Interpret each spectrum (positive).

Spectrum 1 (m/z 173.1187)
- Strong (>15%): 155.1086 [C9H15O2+ (loss of H2O)]	173.1198
- Weak (<15%): 93.0682 [C7H9+ (loss of C2H8O3)]	95.0509 [C6H7O+ (loss of C3H10O2)]	95.0857	137.0983	150.0033	155.0691	156.0752	156.1112
Interpretation: Likely formula C9H16O3 ([M+H]+, ion C9H17O3+). (p = 0.93). Eluted at 3.8 min.
Chance of each structure for C9H16O3 [M+H]+: 4-oxononanoic acid, CCCCCC(=O)CCC(=O)O 19% | 6-(2-hydroxybutyl)oxan-2-one, CCC(O)CC1CCCC(=O)O1 6% | something else 75%

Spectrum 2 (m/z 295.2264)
- Strong (>15%): 189.1113	277.2171 [C18H29O2+ (loss of H2O)]	278.2195	295.2258 [C18H31O3+ (precursor)]
- Weak (<15%): 91.0512	95.0853 [C7H11+]	97.0689	99.0838	113.1028	119.0882	121.1035	125.0999	135.1163 [C10H15+ (loss of C8H16O3)]	151.1133 [C10H15O+ (loss of C8H16O2)]	161.1380	163.1129 [C11H15O+ (loss of C7H16O2)]	179.1416 [C12H19O+ (loss of C6H12O2)]	207.1410	221.1631	241.2002	259.2018	275.1978
Interpretation: Likely formula C18H30O3 ([M+H]+, ion C18H31O3+). Class: Fatty Acyls. (p = 0.96). Eluted at 4.2 min.

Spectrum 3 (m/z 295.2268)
- Strong (>15%): 99.0773	231.2034	259.2048 [C18H27O+ (loss of 2 H2O)]	277.2179 [C18H29O2+ (loss of H2O)]	278.2258
- Weak (<15%): 119.0875	121.0937	147.1158 [C11H15+ (loss of C7H16O3)]	149.1337 [C11H17+ (loss of C7H14O3)]	153.1253	161.1325 [C12H17+ (loss of C6H14O3)]	163.1441	167.0889	175.1507	177.1237	181.1006	189.1187	193.1686	241.1864	277.1646	279.2389	295.2299 [C18H31O3+ (precursor)]
Interpretation: Composition C18H31O3+; not identified further. (p = 0.96). Eluted at 4.7 min.

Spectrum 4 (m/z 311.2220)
- Strong (>15%): 175.0984 [C8H15O4+ (loss of C10H16)]	247.2081 [C17H27O+ (loss of CH2O2 + H2O)]	257.1887 [C18H25O+ (loss of 3 H2O)]	275.2004 [C18H27O2+ (loss of 2 H2O)]	276.2060	293.2119 [C18H29O3+ (loss of H2O)]
- Weak (<15%): 93.0711 [C7H9+]	99.0797 [C6H11O+]	111.0808 [C7H11O+]	133.1014 [C10H13+ (loss of C8H18O4)]	135.1155 [C10H15+ (loss of C8H16O4)]	149.1316 [C11H17+ (loss of C7H14O4)]	157.0856 [C8H13O3+ (loss of C10H18O)]	159.1199	161.1006	163.1115 [C11H15O+ (loss of C7H16O3)]	177.1285 [C12H17O+ (loss of C6H14O3)]	195.1318	229.1938 [C17H25+ (loss of CH6O4)]	277.2137	293.1656	294.2122
Interpretation: Composition C18H31O4+; not identified further. (p = 1.00). Eluted at 4.9 min.

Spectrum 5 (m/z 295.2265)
- Strong (>15%): 189.1141	277.2179 [C18H29O2+ (loss of H2O)]
- Weak (<15%): 99.0682	107.0850 [C8H11+ (loss of C10H20O3)]	109.1030 [C8H13+ (loss of C10H18O3)]	135.1191	141.1230	149.0984	151.1151	161.1354	163.1082	171.1186	175.1518	179.1291	179.1441 [C12H19O+ (loss of C6H12O2)]	189.0601	259.1982	261.2272	265.2217	278.2204	279.2455	293.1943
Interpretation: Composition C18H31O3+; not identified further. (p = 1.00). Eluted at 5.0 min.

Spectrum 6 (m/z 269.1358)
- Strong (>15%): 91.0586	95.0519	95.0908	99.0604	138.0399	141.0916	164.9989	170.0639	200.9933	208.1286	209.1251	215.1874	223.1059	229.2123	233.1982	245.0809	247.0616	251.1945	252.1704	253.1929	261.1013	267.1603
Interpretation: Not annotated. Eluted at 5.0 min.

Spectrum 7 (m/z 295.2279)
- Strong (>15%): 189.1145	277.2153 [C18H29O2+ (loss of H2O)]	278.2183	279.2321	295.2258 [C18H31O3+ (precursor)]
- Weak (<15%): 93.0712	95.0861	97.1017	99.0810 [C6H11O+ (loss of C12H20O2)]	109.1016 [C8H13+ (loss of C10H18O3)]	113.0947	125.0957 [C8H13O+ (loss of C10H18O2)]	139.1122	147.1155	151.1118 [C10H15O+ (loss of C8H16O2)]	161.1324 [C12H17+ (loss of C6H14O3)]	163.1123	165.1252	179.1431 [C12H19O+ (loss of C6H12O2)]	241.2003	249.2169	259.2071 [C18H27O+ (loss of 2 H2O)]
Interpretation: Likely formula C18H30O3 ([M+H]+, ion C18H31O3+). (p = 0.84). Eluted at 5.2 min.

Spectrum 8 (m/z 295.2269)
- Strong (>15%): 189.1127	277.2159 [C18H29O2+ (loss of H2O)]	278.2188	295.2278 [C18H31O3+ (precursor)]
- Weak (<15%): 93.0697 [C7H9+]	95.0833	97.1010 [C7H13+ (loss of C11H18O3)]	99.0809 [C6H11O+ (loss of C12H20O2)]	109.1023 [C8H13+ (loss of C10H18O3)]	111.0820 [C7H11O+ (loss of C11H20O2)]	125.0956 [C8H13O+ (loss of C10H18O2)]	133.1017 [C10H13+ (loss of C8H18O3)]	135.1172 [C10H15+ (loss of C8H16O3)]	139.1103 [C9H15O+ (loss of C9H16O2)]	151.1135 [C10H15O+ (loss of C8H16O2)]	161.1338 [C12H17+ (loss of C6H14O3)]	165.1283 [C11H17O+ (loss of C7H14O2)]	177.1260 [C12H17O+ (loss of C6H14O2)]	179.1457	195.1374 [C12H19O2+ (loss of C6H12O)]	259.2058 [C18H27O+ (loss of 2 H2O)]	277.1540
Interpretation: Composition C18H31O3+; not identified further. (p = 1.00). Eluted at 5.2 min.

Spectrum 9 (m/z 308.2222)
- Strong (>15%): 164.1071 [C10H14NO+ (loss of C8H16O2)]	192.1405 [C12H18NO+ (loss of C6H12O2)]	290.2124 [C18H28NO2+ (loss of H2O)]	291.2054	293.2109	308.2202 [C18H30NO3+ (precursor)]
- Weak (<15%): 97.0998 [C7H13+]	107.0837	135.0830	137.0962 [C9H13O+ (loss of C9H17NO2)]	149.0961 [C10H13O+ (loss of C8H17NO2)]	151.1122 [C10H15O+ (loss of C8H15NO2)]	193.1424	221.1165 [C13H17O3+ (loss of C5H13N)]	244.2073 [C17H26N+ (loss of CH2O2 + H2O)]	262.1904	262.2184 [C17H28NO+ (loss of CH2O2)]	268.3065	290.1554	292.2136	293.1655	306.2020
Interpretation: Likely formula C18H29NO3 ([M+H]+, ion C18H30NO3+). (p = 0.82). Eluted at 5.7 min.
Chance of each structure for C18H29NO3 [M+H]+: O=C(O)CC1(CN2CC3(CCCCC3)CC2=O)CCCCC1 14% | something else 86%

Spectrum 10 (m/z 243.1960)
- Strong (>15%): 183.1761 [C12H23O+ (loss of C2H4O2)]
- Weak (<15%): 83.0481	92.0591	93.0705	95.0840 [C7H11+ (loss of C7H16O3)]	107.0885	108.0681	109.1025 [C8H13+ (loss of C6H14O3)]	123.1204	165.1655 [C12H21+ (loss of C2H6O3)]	179.1777	183.1363 [C11H19O2+ (loss of C3H8O)]	184.1594	184.1858	189.1646	206.1629	207.1772	209.1973	243.1944 [C14H27O3+ (precursor)]
Interpretation: Composition C14H27O3+; not identified further. (p = 1.00). Eluted at 5.9 min.

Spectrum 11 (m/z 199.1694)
- Strong (>15%): 123.1174 [C9H15+ (loss of C3H8O2)]	163.1481 [C12H19+ (loss of 2 H2O)]	181.1585 [C12H21O+ (loss of H2O)]	182.1671	199.1703 [C12H23O2+ (precursor)]
- Weak (<15%): 83.0850 [C6H11+ (loss of C6H12O2)]	95.0870 [C7H11+ (loss of C5H12O2)]	97.0648 [C6H9O+ (loss of C6H14O)]	97.1062	107.0853 [C8H11+ (loss of C4H12O2)]	108.0931	113.0964 [C7H13O+ (loss of C5H10O)]	115.0753 [C6H11O2+ (loss of C6H12)]	125.0893	129.0895 [C7H13O2+ (loss of C5H10)]	137.1332 [C10H17+ (loss of C2H6O2)]	139.1147	139.1489 [C10H19+ (loss of C2H4O2)]	143.1087	164.1465	182.1428	183.1434
Interpretation: Likely formula C12H22O2 ([M+H]+, ion C12H23O2+). (p = 1.00). Eluted at 6.0 min.
Chance of each structure for C12H22O2 [M+H]+: 5-Dodecanolide, CCCCCCCC1CCCC(=O)O1 30% | 7-Hexyloxepan-2-one, CCCCCCC1CCCCC(=O)O1 11% | 6-hexyl-5-methyloxan-2-one, CCCCCCC1OC(=O)CCC1C 6% | gamma-Dodecalactone, CCCCCCCCC1CCC(=O)O1 5% | something else 48%

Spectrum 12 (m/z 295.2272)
- Strong (>15%): 99.0814 [C6H11O+ (loss of C12H20O2)]	189.1127	195.1407	277.2165 [C18H29O2+ (loss of H2O)]	278.2189	295.2248 [C18H31O3+ (precursor)]
- Weak (<15%): 91.0557 [C7H7+]	95.0870 [C7H11+]	97.1019 [C7H13+ (loss of C11H18O3)]	107.0858 [C8H11+ (loss of C10H20O3)]	121.1008 [C9H13+ (loss of C9H18O3)]	125.0979	133.1033	135.1201	139.1135 [C9H15O+ (loss of C9H16O2)]	151.1114 [C10H15O+ (loss of C8H16O2)]	161.1321 [C12H17+ (loss of C6H14O3)]	163.1128 [C11H15O+ (loss of C7H16O2)]	177.1275 [C12H17O+ (loss of C6H14O2)]	179.1463	259.2066 [C18H27O+ (loss of 2 H2O)]	293.2099
Interpretation: [M+H]+ of C18H30O3. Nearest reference: FA 18:3;O; the fit is partial. Eluted at 6.0 min.

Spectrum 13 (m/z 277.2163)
- Strong (>15%): 179.1432 [C12H19O+ (loss of C6H10O)]	277.2163 [C18H29O2+ (precursor)]
- Weak (<15%): 93.0717 [C7H9+ (loss of C11H20O2)]	95.0868 [C7H11+ (loss of C11H18O2)]	97.0990	99.0798 [C6H11O+ (loss of C12H18O)]	107.0882	109.1013 [C8H13+ (loss of C10H16O2)]	121.1024 [C9H13+ (loss of C9H16O2)]	123.1143	135.1189	137.1347	149.1336 [C11H17+ (loss of C7H12O2)]	151.1125 [C10H15O+ (loss of C8H14O)]	161.1308 [C12H17+ (loss of C6H12O2)]	177.1296	180.1453	195.1365 [C12H19O2+ (loss of C6H10)]	221.1468	223.1691 [C14H23O2+ (loss of C4H6)]	235.1705 [C15H23O2+ (loss of C3H6)]	259.2084 [C18H27O+ (loss of H2O)]
Interpretation: Composition C18H29O2+; not identified further. (p = 0.99). Eluted at 6.1 min.

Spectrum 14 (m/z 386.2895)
- Strong (>15%): 102.0558 [C4H8NO2+]	130.0507 [C5H8NO3+]	148.0615 [C5H10NO4+]	386.2892 [C21H40NO5+ (precursor)]
- Weak (<15%): 84.0444 [C4H6NO+]	131.0554	149.0675	239.2371 [C16H31O+ (loss of C5H9NO4)]	240.2460	368.2339	368.2834
Interpretation: C21H39NO5, [M+H]+, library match (level 2). SMILES CCCCCCCCCCCCCCCC(=O)NC(CCC(=O)O)C(=O)O Branching and double-bond position are not determined by this spectrum. Eluted at 6.5 min.

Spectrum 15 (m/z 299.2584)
- Strong (>15%): 299.2575 [C18H35O3+ (precursor)]
- Weak (<15%): 95.0886	97.1018 [C7H13+]	107.0849 [C8H11+ (loss of C10H24O3)]	109.1020 [C8H13+ (loss of C10H22O3)]	111.1183 [C8H15+ (loss of C10H20O3)]	121.1042	123.1170 [C9H15+ (loss of C9H20O3)]	135.1204	141.1277 [C9H17O+ (loss of C9H18O2)]	149.1352	151.1103 [C10H15O+ (loss of C8H20O2)]	161.1348	169.1582 [C11H21O+ (loss of C7H14O2)]	233.2255 [C17H29+ (loss of CH6O3)]	234.2279	245.2255 [C18H29+ (loss of 3 H2O)]	253.2516 [C17H33O+ (loss of CH2O2)]	263.2373 [C18H31O+ (loss of 2 H2O)]	279.2324	280.2291	281.2463 [C18H33O2+ (loss of H2O)]
Interpretation: Composition C18H35O3+; not identified further. (p = 1.00). Eluted at 6.6 min.

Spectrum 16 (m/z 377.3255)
- Strong (>15%): 133.0875	177.1138	195.1210 [C8H19O5+ (loss of C13H26)]	377.3251 [C21H45O5+ (precursor)]
- Weak (<15%): 99.1197	107.0696 [C4H11O3+]	112.0751	113.1312 [C8H17+]	141.1418	149.0563	152.1032	177.0864	178.1273	189.1094	195.0815	196.1297	230.1454	265.2168	281.1881	357.1598	375.2545	375.3374
Interpretation: Likely formula C21H44O5 ([M+H]+, ion C21H45O5+). (p = 0.92). Eluted at 6.7 min.
Chance of each structure for C21H44O5 [M+H]+: 2-[2-[2-(2-tridecoxyethoxy)ethoxy]ethoxy]ethanol, CCCCCCCCCCCCCOCCOCCOCCOCCO 38% | 1-[2-[2-[2-(2-hexoxyethoxy)ethoxy]ethoxy]ethoxy]heptane, CCCCCCCOCCOCCOCCOCCOCCCCCC 6% | 2-[2-[2-(2-tridecan-6-yloxyethoxy)ethoxy]ethoxy]ethanol, CCCCCCCC(CCCCC)OCCOCCOCCOCCO 6% | 2-[2-[2-(2-tridecan-7-yloxyethoxy)ethoxy]ethoxy]ethanol, CCCCCCC(CCCCCC)OCCOCCOCCOCCO 5% | 1-[2-[2-[2-(2-pentoxyethoxy)ethoxy]ethoxy]ethoxy]octane, CCCCCCCCOCCOCCOCCOCCOCCCCC 5% | something else 40%

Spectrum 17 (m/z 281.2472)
- Strong (>15%): 97.1036	111.1163 [C8H15+ (loss of C10H18O2)]	165.1257 [C11H17O+ (loss of C7H16O)]	245.2270 [C18H29+ (loss of 2 H2O)]	263.2355 [C18H31O+ (loss of H2O)]	281.2497 [C18H33O2+ (precursor)]
- Weak (<15%): 83.0858 [C6H11+ (loss of C12H22O2)]	95.0872 [C7H11+ (loss of C11H22O2)]	111.0810 [C7H11O+ (loss of C11H22O)]	121.0995 [C9H13+ (loss of C9H20O2)]	125.1292	167.1447 [C11H19O+ (loss of C7H14O)]	169.1222 [C10H17O2+ (loss of C8H16)]	175.1480	179.1456	189.1645	193.1600 [C13H21O+ (loss of C5H12O)]	197.1532 [C12H21O2+ (loss of C6H12)]	221.2260 [C16H29+ (loss of C2H4O2)]	225.1880	246.2269	264.2348
Interpretation: Composition C18H33O2+; not identified further. Class: Fatty Acyls. Possibly formed in the source. (p = 1.00). Eluted at 7.4 min.

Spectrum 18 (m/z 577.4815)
- Strong (>15%): 179.1419 [C12H19O+]	189.1140 [C9H17O4+]	195.1399 [C12H19O2+]	265.2517 [C18H33O+]	277.2169 [C18H29O2+]	295.2278 [C18H31O3+]	296.2382	577.4802 [C36H65O5+ (precursor)]
- Weak (<15%): 173.1161 [C9H17O3+]	177.1310	190.1148	247.2387	259.1993	265.2167 [C17H29O2+]	266.2549	278.2229	279.2311 [C18H31O2+]	405.3778	406.3622	459.3900	460.3937	575.4197
Interpretation: Composition C36H65O5+; not identified further. (p = 0.98). Eluted at 8.4 min.

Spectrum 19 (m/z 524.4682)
- Strong (>15%): 224.2019 [C14H26NO+]	242.2086	260.2227 [C14H30NO3+]	506.4542 [C32H60NO3+ (loss of H2O)]	507.4631	524.4650 [C32H62NO4+ (precursor)]
- Weak (<15%): 95.0839 [C7H11+]	155.1093	179.1500	193.1232	224.1572	225.2024	243.2082 [C18H27+]	261.2295	279.2361	297.2784	505.3892	506.3096	506.3386	508.4417	508.4901	522.4516
Interpretation: Composition C32H62NO4+; not identified further. (p = 1.00). Eluted at 8.8 min.

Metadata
Organism or sample type: Homo sapiens
MS platform: maXis
This injection: extract: 80% methanol; method: reverse phase C18, positive ESI, maXis II; material: skin swab; clinical group: deceased; treatment: decomposition of donor body outdoors
Dataset: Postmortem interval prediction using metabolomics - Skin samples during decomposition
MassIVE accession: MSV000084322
